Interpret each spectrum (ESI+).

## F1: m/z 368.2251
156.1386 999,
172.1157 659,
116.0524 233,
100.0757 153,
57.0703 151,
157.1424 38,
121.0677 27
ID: Formula C20H33NO3S ([M+H]+), rings plus double bonds: 5. No structure assigned. Observed at 10.5 min.
Fragment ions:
  172.1157 C9H18NS+
  156.1386 C9H18NO+
  116.0524 C5H10NS+
  100.0757 C5H10NO+
  57.0703 C4H9+

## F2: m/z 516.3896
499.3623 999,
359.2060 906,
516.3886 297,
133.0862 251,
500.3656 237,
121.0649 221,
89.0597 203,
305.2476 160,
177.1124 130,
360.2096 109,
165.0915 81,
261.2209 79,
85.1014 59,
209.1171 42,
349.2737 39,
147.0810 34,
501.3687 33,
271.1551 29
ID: Ion C28H54NO7+, likely [M+NH4]+ of C28H50O7; structure open. Observed at 10.5 min.
Fragment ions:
  516.3886 precursor
  499.3623 C28H51O7+
  359.2060 C18H31O7+
  261.2209 C18H29O+
  209.1171 C12H17O3+
  165.0915 C10H13O2+
  121.0649 C8H9O+
  85.1014 C6H13+
Candidates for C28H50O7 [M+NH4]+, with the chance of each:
  CCCCCCCCCCc1ccc(OCCOCCOCCOCCOCCOCCO)cc1 0.20
  not listed 0.80

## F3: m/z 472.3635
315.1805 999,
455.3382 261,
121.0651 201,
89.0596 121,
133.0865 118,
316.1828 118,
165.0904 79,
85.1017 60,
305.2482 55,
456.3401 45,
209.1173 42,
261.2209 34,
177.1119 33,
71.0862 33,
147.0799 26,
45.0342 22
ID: Ion C26H50NO6+, likely [M+NH4]+ of C26H46O6; structure open. Likely class: Benzene and substituted derivatives. Observed at 10.5 min.
Fragment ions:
  455.3382 C26H47O6+
  315.1805 C16H27O6+
  209.1173 C12H17O3+
  165.0904 C10H13O2+
  121.0651 C8H9O+
  85.1017 C6H13+
Candidates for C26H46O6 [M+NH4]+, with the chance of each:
  CCCCCCCC(C)(C)c1ccc(OCCOCCOCCOCCOCCO)cc1 (in silico) 0.07
  CCCCCCCCCCc1ccc(OCCOCCOCCOCCOCCO)cc1 (in silico) 0.06
  not listed 0.87

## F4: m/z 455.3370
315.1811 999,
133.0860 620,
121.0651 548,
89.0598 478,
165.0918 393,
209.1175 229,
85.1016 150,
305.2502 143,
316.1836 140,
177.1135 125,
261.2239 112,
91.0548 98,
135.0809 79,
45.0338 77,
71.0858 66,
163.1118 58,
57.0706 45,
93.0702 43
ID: Ion C26H47O6+, likely [M+H]+ of C26H46O6; structure open. Observed at 10.6 min.
Fragment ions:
  315.1811 C16H27O6+
  209.1175 C12H17O3+
  165.0918 C10H13O2+
  163.1118 C11H15O+
  135.0809 C9H11O+
  121.0651 C8H9O+
  93.0702 C7H9+
  91.0548 C7H7+
  85.1016 C6H13+
  71.0858 C5H11+
  57.0706 C4H9+
  45.0338 C2H5O+

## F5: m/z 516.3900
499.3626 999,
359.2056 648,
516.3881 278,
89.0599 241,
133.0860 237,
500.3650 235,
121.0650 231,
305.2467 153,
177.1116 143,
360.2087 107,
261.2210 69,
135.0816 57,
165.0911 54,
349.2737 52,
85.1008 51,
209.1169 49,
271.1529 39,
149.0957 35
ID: Ion C28H54NO7+, likely [M+NH4]+ of C28H50O7; structure open. Observed at 10.6 min.
Fragment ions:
  516.3881 precursor
  499.3626 C28H51O7+
  359.2056 C18H31O7+
  261.2210 C18H29O+
  209.1169 C12H17O3+
  165.0911 C10H13O2+
  121.0650 C8H9O+
  85.1008 C6H13+
Candidates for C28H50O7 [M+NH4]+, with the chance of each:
  CCCCCCCCCCc1ccc(OCCOCCOCCOCCOCCOCCO)cc1 0.20
  not listed 0.80

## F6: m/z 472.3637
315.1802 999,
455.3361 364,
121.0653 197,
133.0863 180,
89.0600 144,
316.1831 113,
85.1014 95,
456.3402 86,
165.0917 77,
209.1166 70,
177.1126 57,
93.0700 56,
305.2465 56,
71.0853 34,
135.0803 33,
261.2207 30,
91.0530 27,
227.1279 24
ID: Ion C26H50NO6+, likely [M+NH4]+ of C26H46O6; structure open. Observed at 10.6 min.
Fragment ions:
  455.3361 C26H47O6+
  315.1802 C16H27O6+
  209.1166 C12H17O3+
  165.0917 C10H13O2+
  121.0653 C8H9O+
  93.0700 C7H9+
  85.1014 C6H13+

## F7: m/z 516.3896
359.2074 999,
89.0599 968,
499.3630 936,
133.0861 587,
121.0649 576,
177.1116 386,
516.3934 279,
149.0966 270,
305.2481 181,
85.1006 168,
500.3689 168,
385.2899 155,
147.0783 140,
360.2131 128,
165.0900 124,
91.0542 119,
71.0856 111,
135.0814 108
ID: Ion C28H54NO7+, likely [M+NH4]+ of C28H50O7; structure open. Observed at 10.6 min.
Fragment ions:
  516.3934 precursor
  499.3630 C28H51O7+
  359.2074 C18H31O7+
  165.0900 C10H13O2+
  149.0966 C10H13O+
  135.0814 C9H11O+
  121.0649 C8H9O+
  91.0542 C7H7+
  85.1006 C6H13+
  71.0856 C5H11+
Candidates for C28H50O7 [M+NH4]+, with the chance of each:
  CCCCCCCCCCc1ccc(OCCOCCOCCOCCOCCOCCO)cc1 0.20
  not listed 0.80

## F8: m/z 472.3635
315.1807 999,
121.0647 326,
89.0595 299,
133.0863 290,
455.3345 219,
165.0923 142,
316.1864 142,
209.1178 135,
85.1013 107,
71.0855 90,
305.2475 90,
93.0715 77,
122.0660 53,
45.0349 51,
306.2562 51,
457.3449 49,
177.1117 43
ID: Ion C26H50NO6+, likely [M+NH4]+ of C26H46O6; structure open. Observed at 10.6 min.
Fragment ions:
  315.1807 C16H27O6+
  209.1178 C12H17O3+
  121.0647 C8H9O+
  85.1013 C6H13+
  71.0855 C5H11+
Candidates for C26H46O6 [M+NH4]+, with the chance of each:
  CCCCCCCC(C)(C)c1ccc(OCCOCCOCCOCCOCCO)cc1 (in silico) 0.07
  CCCCCCCCCCc1ccc(OCCOCCOCCOCCOCCO)cc1 (in silico) 0.06
  not listed 0.87

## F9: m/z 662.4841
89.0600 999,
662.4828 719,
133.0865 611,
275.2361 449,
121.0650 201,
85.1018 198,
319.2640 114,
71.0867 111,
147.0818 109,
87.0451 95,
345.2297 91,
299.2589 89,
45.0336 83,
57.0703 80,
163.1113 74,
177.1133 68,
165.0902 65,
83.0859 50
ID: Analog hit: Nonoxynol-9 | CCCCCCCCCc1ccc(OCCOCCOCCOCCOCCOCCOCCOCCOCCO)cc1 | [M+NH4]+ | delta +28.0313 | +C2H4. Likely C35H64O10, observed as [M+NH4]+. The scaffold is a hypothesis. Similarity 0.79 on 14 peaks. Observed at 10.6 min.
Fragment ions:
  662.4828 precursor
  319.2640 C21H35O2+
  275.2361 C19H31O+
  165.0902 C10H13O2+
  163.1113 C11H15O+
  121.0650 C8H9O+
  85.1018 C6H13+
  57.0703 C4H9+

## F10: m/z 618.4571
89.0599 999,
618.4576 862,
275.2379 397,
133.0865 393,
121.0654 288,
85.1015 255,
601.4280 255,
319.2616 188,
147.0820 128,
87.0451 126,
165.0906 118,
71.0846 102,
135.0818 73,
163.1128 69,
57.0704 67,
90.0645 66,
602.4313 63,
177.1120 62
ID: Ion C33H64NO9+, likely [M+NH4]+ of C33H60O9; structure open. Observed at 10.7 min.
Fragment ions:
  618.4576 precursor
  275.2379 C19H31O+
  165.0906 C10H13O2+
  121.0654 C8H9O+
  85.1015 C6H13+
  71.0846 C5H11+
  57.0704 C4H9+
Candidates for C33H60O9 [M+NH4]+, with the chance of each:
  CCCCCCCCCCCc1ccc(OCCOCCOCCOCCOCCOCCOCCOCCO)cc1 (in silico) 0.19
  not listed 0.81

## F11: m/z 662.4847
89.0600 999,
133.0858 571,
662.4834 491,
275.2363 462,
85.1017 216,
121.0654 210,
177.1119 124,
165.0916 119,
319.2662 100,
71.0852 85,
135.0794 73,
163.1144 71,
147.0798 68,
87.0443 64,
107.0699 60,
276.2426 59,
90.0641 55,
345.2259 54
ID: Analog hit: Nonoxynol-9 | CCCCCCCCCc1ccc(OCCOCCOCCOCCOCCOCCOCCOCCOCCO)cc1 | [M+NH4]+ | delta +28.0313 | +C2H4. That gives C35H64O10 ([M+NH4]+). The link is tentative. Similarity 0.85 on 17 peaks. Observed at 10.7 min.
Fragment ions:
  662.4834 precursor
  275.2363 C19H31O+
  165.0916 C10H13O2+
  147.0798 C10H11O+
  121.0654 C8H9O+
  107.0699 C4H11O3+
  87.0443 C4H7O2+
  85.1017 C6H13+
  71.0852 C5H11+

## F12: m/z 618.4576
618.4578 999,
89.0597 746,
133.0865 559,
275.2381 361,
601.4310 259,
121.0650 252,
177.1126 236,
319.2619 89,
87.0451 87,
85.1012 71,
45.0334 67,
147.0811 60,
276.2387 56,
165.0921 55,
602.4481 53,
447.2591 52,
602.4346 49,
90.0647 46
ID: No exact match. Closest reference: Nonoxynol-9, CCCCCCCCCc1ccc(OCCOCCOCCOCCOCCOCCOCCOCCOCCO)cc1 ([M+NH4]+ 634.4525), shifted by -15.9949 (-O). That gives C33H60O9 ([M+NH4]+). The link is tentative. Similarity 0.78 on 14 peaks. Observed at 10.7 min.
Fragment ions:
  618.4578 precursor
  601.4310 C33H61O9+
  319.2619 C21H35O2+
  275.2381 C19H31O+
  147.0811 C10H11O+
  121.0650 C8H9O+
  85.1012 C6H13+

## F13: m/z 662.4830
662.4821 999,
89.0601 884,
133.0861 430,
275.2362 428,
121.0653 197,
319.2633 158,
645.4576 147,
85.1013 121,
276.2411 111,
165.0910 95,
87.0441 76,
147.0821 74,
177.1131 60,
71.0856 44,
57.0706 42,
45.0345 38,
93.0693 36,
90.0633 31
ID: Level 3: related to the [M+NH4]+ ion of Nonoxynol-9, CCCCCCCCCc1ccc(OCCOCCOCCOCCOCCOCCOCCOCCOCCO)cc1, with +C2H4 (+28.0313 Da). Ion C35H68NO10+, neutral C35H64O10. The link is tentative. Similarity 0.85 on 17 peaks. Observed at 10.7 min.
Fragment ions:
  662.4821 precursor
  645.4576 C35H65O10+
  319.2633 C21H35O2+
  275.2362 C19H31O+
  165.0910 C10H13O2+
  121.0653 C8H9O+
  93.0693 C7H9+
  87.0441 C4H7O2+
  85.1013 C6H13+
  71.0856 C5H11+
  57.0706 C4H9+

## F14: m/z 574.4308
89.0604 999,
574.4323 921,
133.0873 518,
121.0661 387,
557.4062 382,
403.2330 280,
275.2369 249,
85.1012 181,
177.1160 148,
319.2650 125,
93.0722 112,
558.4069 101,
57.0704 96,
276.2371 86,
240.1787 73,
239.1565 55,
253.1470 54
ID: Ion C31H60NO8+, likely [M+NH4]+ of C31H56O8; structure open. Observed at 10.7 min.
Fragment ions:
  574.4323 precursor
  557.4062 C31H57O8+
  403.2330 C20H35O8+
  275.2369 C19H31O+
  85.1012 C6H13+
  57.0704 C4H9+
Candidates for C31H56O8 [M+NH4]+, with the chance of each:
  CCCCCCCCCCCc1ccc(OCCOCCOCCOCCOCCOCCOCCO)cc1 (in silico) 0.15
  not listed 0.85

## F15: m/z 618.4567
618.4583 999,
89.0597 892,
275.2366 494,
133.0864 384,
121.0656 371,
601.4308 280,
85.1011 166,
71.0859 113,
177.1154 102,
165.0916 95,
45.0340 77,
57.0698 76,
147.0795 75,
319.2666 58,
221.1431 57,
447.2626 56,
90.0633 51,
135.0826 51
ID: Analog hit: Nonoxynol-9 | CCCCCCCCCc1ccc(OCCOCCOCCOCCOCCOCCOCCOCCOCCO)cc1 | [M+NH4]+ | delta -15.9949 | -O. Formula C33H60O9, [M+NH4]+. Probably one oxygen fewer (a deoxy form); the site is not known. The link is tentative. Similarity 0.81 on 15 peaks. Observed at 10.7 min.
Fragment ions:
  618.4583 precursor
  601.4308 C33H61O9+
  275.2366 C19H31O+
  177.1154 C11H15NO+•
  165.0916 C10H13O2+
  147.0795 C10H11O+
  121.0656 C8H9O+
  85.1011 C6H13+
  71.0859 C5H11+
  57.0698 C4H9+

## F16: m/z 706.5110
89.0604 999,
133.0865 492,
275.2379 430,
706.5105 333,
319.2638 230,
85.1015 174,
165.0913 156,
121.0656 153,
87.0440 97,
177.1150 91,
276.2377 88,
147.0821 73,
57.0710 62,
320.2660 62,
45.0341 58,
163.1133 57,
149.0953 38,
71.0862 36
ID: Ion C37H72NO11+, likely [M+NH4]+ of C37H68O11; structure open. Observed at 10.7 min.
Fragment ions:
  706.5105 precursor
  319.2638 C21H35O2+
  275.2379 C19H31O+
  165.0913 C10H13O2+
  121.0656 C8H9O+
  87.0440 C4H7O2+
  85.1015 C6H13+
  45.0341 C2H5O+
Candidates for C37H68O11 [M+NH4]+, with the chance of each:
  CCCCCCCCCCCc1ccc(OCCOCCOCCOCCOCCOCCOCCOCCOCCOCCO)cc1 (in silico) 0.15
  not listed 0.85

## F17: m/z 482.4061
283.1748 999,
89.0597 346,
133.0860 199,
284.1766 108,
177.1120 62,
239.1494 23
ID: Ion C25H56NO7+, likely [M+NH4]+ of C25H52O7; structure open. Observed at 10.7 min.
Fragment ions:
  283.1748 C12H27O7+
Candidates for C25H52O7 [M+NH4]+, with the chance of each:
  CCCCCCCCCCCCCOCCOCCOCCOCCOCCOCCO 0.28
  CCCCCCCCCCCC(C)OCCOCCOCCOCCOCCOCCO (in silico) 0.06
  not listed 0.66

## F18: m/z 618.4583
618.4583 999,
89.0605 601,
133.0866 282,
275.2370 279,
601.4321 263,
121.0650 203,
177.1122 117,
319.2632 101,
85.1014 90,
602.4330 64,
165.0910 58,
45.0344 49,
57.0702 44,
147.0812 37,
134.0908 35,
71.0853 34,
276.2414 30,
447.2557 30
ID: Ion C33H64NO9+, likely [M+NH4]+ of C33H60O9; structure open. Observed at 10.7 min.
Fragment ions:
  618.4583 precursor
  601.4321 C33H61O9+
  319.2632 C21H35O2+
  275.2370 C19H31O+
  165.0910 C10H13O2+
  147.0812 C10H11O+
  121.0650 C8H9O+
  85.1014 C6H13+
  71.0853 C5H11+
  57.0702 C4H9+
  45.0344 C2H5O+
Candidates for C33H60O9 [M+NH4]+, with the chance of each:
  CCCCCCCCCCCc1ccc(OCCOCCOCCOCCOCCOCCOCCOCCO)cc1 (in silico) 0.19
  not listed 0.81

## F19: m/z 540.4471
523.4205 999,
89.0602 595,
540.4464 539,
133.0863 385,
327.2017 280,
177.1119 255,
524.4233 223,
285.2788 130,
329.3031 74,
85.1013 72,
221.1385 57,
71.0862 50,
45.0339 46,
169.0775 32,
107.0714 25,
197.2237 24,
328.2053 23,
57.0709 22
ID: Ion C28H62NO8+, likely [M+NH4]+ of C28H58O8; structure open. Likely class: Organooxygen compounds. Observed at 11.2 min.
Fragment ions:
  540.4464 precursor
  523.4205 C28H59O8+
  327.2017 C14H31O8+
  285.2788 C18H37O2+
  85.1013 C6H13+
  71.0862 C5H11+
  45.0339 C2H5O+
Candidates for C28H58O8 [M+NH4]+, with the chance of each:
  CCCCCCCCCCCCCCOCCOCCOCCOCCOCCOCCOCCO 0.52
  not listed 0.48

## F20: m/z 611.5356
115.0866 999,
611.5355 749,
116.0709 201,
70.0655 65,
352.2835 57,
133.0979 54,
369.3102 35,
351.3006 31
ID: Ion C36H71N2O5+, likely [M+H]+ of C36H70N2O5; structure open. Observed at 11.4 min.
Fragment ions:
  611.5355 precursor
  352.2835 C21H38NO3+
  133.0979 C5H13N2O2+
  116.0709 C5H10NO2+
  115.0866 C5H11N2O+
  70.0655 C4H8N+
Candidates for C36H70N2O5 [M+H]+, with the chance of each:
  CCCCCCCCCCCCCCCC(=O)OC(CCCCCCC)CCCCCCC(=O)NC(CCCN)C(=O)O 0.09
  CCCCCCCCCCCCCCCC(=O)OC(CCCCCCCCCCCC)CC(=O)NC(CCCN)C(=O)O (in silico) 0.06
  not listed 0.85

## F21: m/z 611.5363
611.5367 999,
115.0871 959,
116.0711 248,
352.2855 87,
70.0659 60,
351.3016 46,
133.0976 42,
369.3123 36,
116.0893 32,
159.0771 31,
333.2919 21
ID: Ion C36H71N2O5+, likely [M+H]+ of C36H70N2O5; structure open. Observed at 11.4 min.
Fragment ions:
  611.5367 precursor
  352.2855 C21H38NO3+
  351.3016 C21H39N2O2+
  133.0976 C5H13N2O2+
  116.0711 C5H10NO2+
  115.0871 C5H11N2O+
  70.0659 C4H8N+
Candidates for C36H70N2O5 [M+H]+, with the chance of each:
  CCCCCCCCCCCCCCCC(=O)OC(CCCCCCC)CCCCCCC(=O)NC(CCCN)C(=O)O 0.09
  CCCCCCCCCCCCCCCC(=O)OC(CCCCCCCCCCCC)CC(=O)NC(CCCN)C(=O)O (in silico) 0.06
  not listed 0.85

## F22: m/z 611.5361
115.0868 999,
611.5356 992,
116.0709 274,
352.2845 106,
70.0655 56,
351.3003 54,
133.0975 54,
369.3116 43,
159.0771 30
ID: Ion C36H71N2O5+, likely [M+H]+ of C36H70N2O5; structure open. Observed at 11.4 min.
Fragment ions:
  611.5356 precursor
  369.3116 C21H41N2O3+
  352.2845 C21H38NO3+
  351.3003 C21H39N2O2+
  133.0975 C5H13N2O2+
  116.0709 C5H10NO2+
  115.0868 C5H11N2O+
  70.0655 C4H8N+
Candidates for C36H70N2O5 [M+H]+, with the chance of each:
  CCCCCCCCCCCCCCCC(=O)OC(CCCCCCC)CCCCCCC(=O)NC(CCCN)C(=O)O 0.09
  CCCCCCCCCCCCCCCC(=O)OC(CCCCCCCCCCCC)CC(=O)NC(CCCN)C(=O)O (in silico) 0.06
  not listed 0.85

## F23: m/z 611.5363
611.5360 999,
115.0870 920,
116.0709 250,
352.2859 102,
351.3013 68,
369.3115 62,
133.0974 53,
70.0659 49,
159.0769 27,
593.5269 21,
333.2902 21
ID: Ion C36H71N2O5+, likely [M+H]+ of C36H70N2O5; structure open. Observed at 11.4 min.
Fragment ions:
  611.5360 precursor
  369.3115 C21H41N2O3+
  352.2859 C21H38NO3+
  351.3013 C21H39N2O2+
  133.0974 C5H13N2O2+
  116.0709 C5H10NO2+
  115.0870 C5H11N2O+
  70.0659 C4H8N+
Candidates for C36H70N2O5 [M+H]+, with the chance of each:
  CCCCCCCCCCCCCCCC(=O)OC(CCCCCCC)CCCCCCC(=O)NC(CCCN)C(=O)O 0.09
  CCCCCCCCCCCCCCCC(=O)OC(CCCCCCCCCCCC)CC(=O)NC(CCCN)C(=O)O (in silico) 0.06
  not listed 0.85

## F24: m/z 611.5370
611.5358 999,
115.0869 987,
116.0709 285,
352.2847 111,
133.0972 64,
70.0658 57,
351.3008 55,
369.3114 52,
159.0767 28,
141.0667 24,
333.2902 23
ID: Ion C36H71N2O5+, likely [M+H]+ of C36H70N2O5; structure open. Observed at 11.5 min.
Fragment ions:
  611.5358 precursor
  369.3114 C21H41N2O3+
  352.2847 C21H38NO3+
  351.3008 C21H39N2O2+
  133.0972 C5H13N2O2+
  116.0709 C5H10NO2+
  115.0869 C5H11N2O+
  70.0658 C4H8N+
Candidates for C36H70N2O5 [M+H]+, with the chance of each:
  CCCCCCCCCCCCCCCC(=O)OC(CCCCCCC)CCCCCCC(=O)NC(CCCN)C(=O)O 0.09
  CCCCCCCCCCCCCCCC(=O)OC(CCCCCCCCCCCC)CC(=O)NC(CCCN)C(=O)O (in silico) 0.06
  not listed 0.85

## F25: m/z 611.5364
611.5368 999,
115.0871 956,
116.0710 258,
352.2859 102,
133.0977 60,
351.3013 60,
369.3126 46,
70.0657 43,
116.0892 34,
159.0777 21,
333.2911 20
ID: Ion C36H71N2O5+, likely [M+H]+ of C36H70N2O5; structure open. Observed at 11.5 min.
Fragment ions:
  611.5368 precursor
  369.3126 C21H41N2O3+
  352.2859 C21H38NO3+
  351.3013 C21H39N2O2+
  133.0977 C5H13N2O2+
  116.0710 C5H10NO2+
  115.0871 C5H11N2O+
  70.0657 C4H8N+
Candidates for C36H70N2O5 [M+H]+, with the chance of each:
  CCCCCCCCCCCCCCCC(=O)OC(CCCCCCC)CCCCCCC(=O)NC(CCCN)C(=O)O 0.09
  CCCCCCCCCCCCCCCC(=O)OC(CCCCCCCCCCCC)CC(=O)NC(CCCN)C(=O)O (in silico) 0.06
  not listed 0.85

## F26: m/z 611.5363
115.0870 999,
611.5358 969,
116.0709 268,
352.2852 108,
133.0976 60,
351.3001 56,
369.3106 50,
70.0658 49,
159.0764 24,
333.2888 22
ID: Ion C36H71N2O5+, likely [M+H]+ of C36H70N2O5; structure open. Likely class: Carboxylic acids and derivatives. Observed at 11.5 min.
Fragment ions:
  611.5358 precursor
  369.3106 C21H41N2O3+
  352.2852 C21H38NO3+
  351.3001 C21H39N2O2+
  133.0976 C5H13N2O2+
  116.0709 C5H10NO2+
  115.0870 C5H11N2O+
  70.0658 C4H8N+
Candidates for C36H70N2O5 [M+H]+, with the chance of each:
  CCCCCCCCCCCCCCCC(=O)OC(CCCCCCC)CCCCCCC(=O)NC(CCCN)C(=O)O 0.09
  CCCCCCCCCCCCCCCC(=O)OC(CCCCCCCCCCCC)CC(=O)NC(CCCN)C(=O)O (in silico) 0.06
  not listed 0.85

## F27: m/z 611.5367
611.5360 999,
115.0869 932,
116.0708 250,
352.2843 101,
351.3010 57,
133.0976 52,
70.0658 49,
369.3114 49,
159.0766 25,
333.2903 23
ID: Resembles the [M+H]+ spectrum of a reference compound (CCCCCCCCCCCCCCC(=O)OC(CCCCCCC)CCCCCCC(=O)NC(CCCN)C(=O)O, m/z 597.5201); the precursor differs by +CH2. Ion C36H71N2O5+, neutral C36H70N2O5. The scaffold is a hypothesis. Observed at 11.5 min.
Fragment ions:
  611.5360 precursor
  369.3114 C21H41N2O3+
  352.2843 C21H38NO3+
  351.3010 C21H39N2O2+
  333.2903 C21H37N2O+
  159.0766 C6H11N2O3+
  133.0976 C5H13N2O2+
  116.0708 C5H10NO2+
  115.0869 C5H11N2O+
  70.0658 C4H8N+

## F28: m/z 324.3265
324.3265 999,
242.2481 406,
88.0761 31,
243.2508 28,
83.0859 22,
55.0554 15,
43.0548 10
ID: Ion C21H42NO+, likely [M+H]+ of C21H41NO; structure open. Observed at 11.5 min.
Fragment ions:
  324.3265 precursor
  242.2481 C15H32NO+
  88.0761 C4H10NO+
  83.0859 C6H11+
Candidates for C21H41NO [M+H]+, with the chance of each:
  CCCCCCCCCCCCCCC(=O)NC1CCCCC1 (in silico) 0.23
  not listed 0.77

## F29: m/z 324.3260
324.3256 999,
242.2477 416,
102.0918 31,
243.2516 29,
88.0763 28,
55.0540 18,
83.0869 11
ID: Ion C21H42NO+, likely [M+H]+ of C21H41NO; structure open. Observed at 11.5 min.
Fragment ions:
  324.3256 precursor
  242.2477 C15H32NO+
  102.0918 C5H12NO+
  88.0763 C4H10NO+
  55.0540 C4H7+
Candidates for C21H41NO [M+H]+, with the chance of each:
  CCCCCCCCCCCCCCC(=O)NC1CCCCC1 (in silico) 0.23
  not listed 0.77

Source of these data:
Source: Streptomyces coelicolor
MS platform: ESI-qQTOF Impact II
Strain: M1146
Extract: ethyl acetate crude extract
Genotype: host without cluster
Medium: A1 medium
Method: positive mode LC-MS/MS
Dataset: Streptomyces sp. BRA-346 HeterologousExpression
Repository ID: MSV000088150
